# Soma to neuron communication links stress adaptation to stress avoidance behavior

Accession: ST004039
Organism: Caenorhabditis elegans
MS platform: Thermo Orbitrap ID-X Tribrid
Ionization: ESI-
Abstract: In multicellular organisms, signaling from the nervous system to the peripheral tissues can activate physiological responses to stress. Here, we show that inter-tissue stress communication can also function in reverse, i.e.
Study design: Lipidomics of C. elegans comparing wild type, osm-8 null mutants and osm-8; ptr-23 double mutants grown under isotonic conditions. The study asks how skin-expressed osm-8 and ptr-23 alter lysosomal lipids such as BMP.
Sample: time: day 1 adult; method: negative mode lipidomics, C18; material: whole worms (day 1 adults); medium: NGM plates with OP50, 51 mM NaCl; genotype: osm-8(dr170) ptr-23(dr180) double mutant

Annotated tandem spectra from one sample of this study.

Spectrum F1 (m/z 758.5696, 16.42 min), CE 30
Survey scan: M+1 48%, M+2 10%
281.2487 100 C18H33O2-
295.2641 94 C19H35O2-
283.2638 36 C18H35O2-
140.0121 25 C2H7NO4P-
309.2787 19
297.2810 13
494.3635 8
296.2692 6
282.2538 5
196.0382 5 C5H11NO5P-
269.2480 5 C17H33O2-
267.2351 5
480.3076 4
281.2094 4
189.9327 3
295.2237 3
116.9196 3
Lipid: PE 37:1 (C42H82NO8P, [M-H]-).

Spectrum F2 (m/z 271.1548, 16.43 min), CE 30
59.0138 100 C2H3O2-
97.0659 89 C6H9O-
87.0088 79 C3H3O3-
57.0346 61 C3H5O-
234.7708 52
Ion formula C14H23O5-; adduct and structure open. (p = 0.98)

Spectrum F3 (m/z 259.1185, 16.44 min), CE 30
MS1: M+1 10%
259.1193 100 C12H19O6- (precursor)
87.0085 67 C3H3O3-
59.0139 52 C2H3O2-
99.0451 25 C5H7O2-
111.0814 19 C7H11O-
57.0348 14 C3H5O-
125.1061 13
63.9755 12
136.0851 12
Ion formula C12H19O6-; adduct and structure open. (p = 1.00)

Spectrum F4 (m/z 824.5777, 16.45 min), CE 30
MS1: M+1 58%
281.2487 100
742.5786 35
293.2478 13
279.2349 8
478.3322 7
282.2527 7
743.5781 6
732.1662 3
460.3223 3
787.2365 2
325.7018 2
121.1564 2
No confident match or formula.

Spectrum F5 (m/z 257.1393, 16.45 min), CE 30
257.1408 100 C13H21O5- (precursor)
87.0087 72 C3H3O3-
57.0346 47 C3H5O-
139.0762 44 C8H11O2-
153.0922 40 C9H13O2-
Ion formula C13H21O5-; adduct and structure open. (p = 0.96).
Candidates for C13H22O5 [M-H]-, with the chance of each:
  0.09 CC(C)(C)OC(=O)C1CCC(O)CC1(C)C(=O)O
  0.03 3,7-dihydroxy-4,8-dimethyl-5-oxoundec-10-enoic acid, C=CCC(C)C(O)CC(=O)C(C)C(O)CC(=O)O
  0.88 something else

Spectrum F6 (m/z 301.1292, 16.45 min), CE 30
59.0138 100 C2H3O2-
87.0092 19 C3H3O3-
301.1295 18 C14H21O7- (precursor)
57.0346 17 C3H5O-
224.9512 15
Ion formula C14H21O7-; adduct and structure open. (p = 0.98)

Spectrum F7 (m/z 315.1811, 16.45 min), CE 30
59.0137 100 C2H3O2-
315.1818 41 C16H27O6- (precursor)
87.0089 22 C3H3O3-
271.3311 20
73.0297 19 C3H5O2-
57.0346 19 C3H5O-
Ion formula C16H27O6-; adduct and structure open. (p = 0.97)

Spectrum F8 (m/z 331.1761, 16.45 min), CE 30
59.0138 100 C2H3O2-
331.1770 19 C16H27O7- (precursor)
271.1192 14 C13H19O6-
143.0712 9 C7H11O3-
87.0088 8 C3H3O3-
214.0815 8
75.9947 7
Ion formula C16H27O7-; adduct and structure open. (p = 0.98)

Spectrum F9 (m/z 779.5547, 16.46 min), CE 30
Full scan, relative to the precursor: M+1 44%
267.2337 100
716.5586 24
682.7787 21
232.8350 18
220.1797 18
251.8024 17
Unassigned.

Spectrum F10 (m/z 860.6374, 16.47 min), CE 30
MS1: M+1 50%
295.2643 100 C19H35O2-
283.2643 90 C18H35O2-
311.2957 59 C20H39O2-
267.2330 58 C17H31O2-
786.6028 49 C44H85NO8P-
787.6191 15
168.0433 8 C4H11NO4P-
284.2683 6
296.2687 6
508.3422 4 C25H51NO7P-
520.3348 4
224.0699 4
281.2488 3
268.2365 3
283.2235 3
312.2998 2
536.3802 2
Fragments are those of a phosphatidylcholine. Mass fits PC 37:1, C45H88NO8P, as [M+CH3COO]-.

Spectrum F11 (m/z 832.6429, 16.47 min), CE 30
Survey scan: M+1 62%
281.2485 100 C18H33O2-
758.6110 38
759.6301 18
494.3617 9 C25H53NO6P-
282.2527 5
168.0435 5 C4H11NO4P-
476.3499 3
Ion C46H91NO9P-, likely [M+CH3COO]- of C44H88NO7P; structure open. Class: Glycerophospholipids. (p = 0.96)

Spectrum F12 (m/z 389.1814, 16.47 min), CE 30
59.0138 100 C2H3O2-
182.2139 3
131.0618 3
57.0346 2
Ion formula C18H29O9-; adduct and structure open. (p = 0.94)

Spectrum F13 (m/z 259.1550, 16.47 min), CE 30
87.0086 100 C3H3O3-
59.0138 83 C2H3O2-
259.1562 54 C13H23O5- (precursor)
57.0346 31 C3H5O-
73.0297 24 C3H5O2-
143.0717 23 C7H11O3-
111.0813 19 C7H11O-
55.0231 16
127.0771 14 C7H11O2-
55.9335 13
Ion formula C13H23O5-; adduct and structure open. (p = 1.00)

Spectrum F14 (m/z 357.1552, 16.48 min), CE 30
59.0140 100 C2H3O2-
87.0089 49 C3H3O3-
143.0711 44 C7H11O3-
113.0607 25 C6H9O2-
103.8993 20
Ion formula C17H25O8-; adduct and structure open. (p = 0.96)

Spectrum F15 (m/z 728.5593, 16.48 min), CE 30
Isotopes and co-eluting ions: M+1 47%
281.2486 100 C18H33O2-
728.5607 11 C41H79NO7P- (precursor)
464.3152 8 C23H47NO6P-
282.2520 7
446.3038 4
295.2653 3
279.2331 3
Ion formula C41H79NO7P-; adduct and structure open. Class: Glycerophospholipids. (p = 1.00)

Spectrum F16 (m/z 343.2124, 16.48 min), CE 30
59.0139 100 C2H3O2-
87.0089 29 C3H3O3-
195.7864 23
332.2015 22
Ion formula C18H31O6-; adduct and structure open. (p = 0.93)

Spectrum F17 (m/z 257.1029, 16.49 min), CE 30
257.1037 100 C12H17O6- (precursor)
87.0085 87 C3H3O3-
137.0610 59 C8H9O2-
59.0137 56 C2H3O2-
57.0342 51 C3H5O-
213.1123 51 C11H17O4-
153.0922 44 C9H13O2-
143.0724 42
185.9208 41
70.0614 38
Ion formula C12H17O6-; adduct and structure open. (p = 0.99)

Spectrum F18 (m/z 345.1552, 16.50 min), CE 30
59.0138 100 C2H3O2-
345.1553 28 C16H25O8- (precursor)
87.0087 24 C3H3O3-
99.0459 17 C5H7O2-
113.0609 17 C6H9O2-
57.0343 14 C3H5O-
182.0979 14
67.9119 13
Ion formula C16H25O8-; adduct and structure open. (p = 0.97)

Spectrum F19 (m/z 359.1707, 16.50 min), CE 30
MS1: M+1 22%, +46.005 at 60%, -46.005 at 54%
59.0138 100 C2H3O2-
57.0345 16 C3H5O-
87.0091 14 C3H3O3-
113.0596 11
Ion formula C17H27O8-; adduct and structure open. (p = 0.99)

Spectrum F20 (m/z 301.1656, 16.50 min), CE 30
59.0139 100 C2H3O2-
87.0089 36 C3H3O3-
301.1672 27 C15H25O6- (precursor)
57.0346 23 C3H5O-
121.0294 19 C7H5O2-
212.9628 16
Ion formula C15H25O6-; adduct and structure open. (p = 0.98)
